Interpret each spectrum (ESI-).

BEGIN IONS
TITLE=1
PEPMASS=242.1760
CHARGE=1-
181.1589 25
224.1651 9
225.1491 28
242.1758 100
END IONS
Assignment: Ion C13H24NO3-, likely [M-H]- of C13H25NO3; structure open. (p = 1.00). Observed at 27 s. CE 40.
Possible structures for C13H25NO3 [M-H]- (probability): 13-amino-13-oxotridecanoic acid, NC(=O)CCCCCCCCCCCC(=O)O (in silico), p=0.17; other, p=0.83
Annotated peaks: 181.1589 = C12H21O- (loss of CH3NO2); 224.1651 = C13H22NO2- (loss of H2O); 225.1491 = C13H21O3- (loss of NH3); 242.1758 = precursor

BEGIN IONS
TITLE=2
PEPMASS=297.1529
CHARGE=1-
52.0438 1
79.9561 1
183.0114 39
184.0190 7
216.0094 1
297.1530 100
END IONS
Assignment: Ion C16H25O3S-, likely [M-H]- of C16H26O3S; structure open. Likely class: Benzene and substituted derivatives. (p = 0.99). Observed at 43 s. CE 40.
Possible structures for C16H26O3S [M-H]- (probability): 4-decan-3-ylbenzenesulfonic acid, CCCCCCCC(CC)c1ccc(S(=O)(=O)O)cc1, p=0.19; 4-decan-2-ylbenzenesulfonic acid, CCCCCCCCC(C)c1ccc(S(=O)(=O)O)cc1, p=0.07; 4-decylbenzenesulfonic acid, CCCCCCCCCCc1ccc(S(=O)(=O)O)cc1, p=0.05; 4-decan-5-ylbenzenesulfonic acid, CCCCCC(CCCC)c1ccc(S(=O)(=O)O)cc1, p=0.04; C10-LAS, CCCCCCC(CCC)c1ccc(S(=O)(=O)O)cc1, p=0.04; other, p=0.61
Annotated peaks: 183.0114 = C8H7O3S-; 297.1530 = precursor

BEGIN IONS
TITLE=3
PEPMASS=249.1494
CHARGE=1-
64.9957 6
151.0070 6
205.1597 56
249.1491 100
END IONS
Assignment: Ion formula C15H21O3-; adduct and structure open. (p = 0.98). Observed at 34 s. CE 40.
Annotated peaks: 205.1597 = C14H21O- (loss of CO2); 249.1491 = precursor

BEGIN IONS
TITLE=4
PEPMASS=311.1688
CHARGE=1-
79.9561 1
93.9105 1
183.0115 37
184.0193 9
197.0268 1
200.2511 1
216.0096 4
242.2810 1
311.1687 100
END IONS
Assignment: Ion C17H27O3S-, likely [M-H]- of C17H28O3S; structure open. (p = 0.98). Observed at 52 s. CE 40.
Possible structures for C17H28O3S [M-H]- (probability): 4-undecan-3-ylbenzenesulfonic acid, CCCCCCCCC(CC)c1ccc(S(=O)(=O)O)cc1, p=0.13; 4-undecan-6-ylbenzenesulfonic acid, CCCCCC(CCCCC)c1ccc(S(=O)(=O)O)cc1, p=0.11; C11-LAS, CCCCCCC(CCCC)c1ccc(S(=O)(=O)O)cc1, p=0.07; 4-undecan-2-ylbenzenesulfonic acid, CCCCCCCCCC(C)c1ccc(S(=O)(=O)O)cc1, p=0.07; other, p=0.62
Annotated peaks: 183.0115 = C8H7O3S-; 184.0193 = C8H8O3S-•; 311.1687 = precursor

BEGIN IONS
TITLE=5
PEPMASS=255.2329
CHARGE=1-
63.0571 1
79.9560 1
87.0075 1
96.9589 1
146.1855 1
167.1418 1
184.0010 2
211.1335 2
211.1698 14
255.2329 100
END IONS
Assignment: Ion formula C16H31O2-; adduct and structure open. (p = 0.90). Observed at 26 s. CE 40.
Annotated peaks: 211.1698 = C13H23O2- (loss of C3H8); 255.2329 = precursor

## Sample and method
Instrument: Thermo Q Exactive HF hybrid Orbitrap
Run type: blank
Study: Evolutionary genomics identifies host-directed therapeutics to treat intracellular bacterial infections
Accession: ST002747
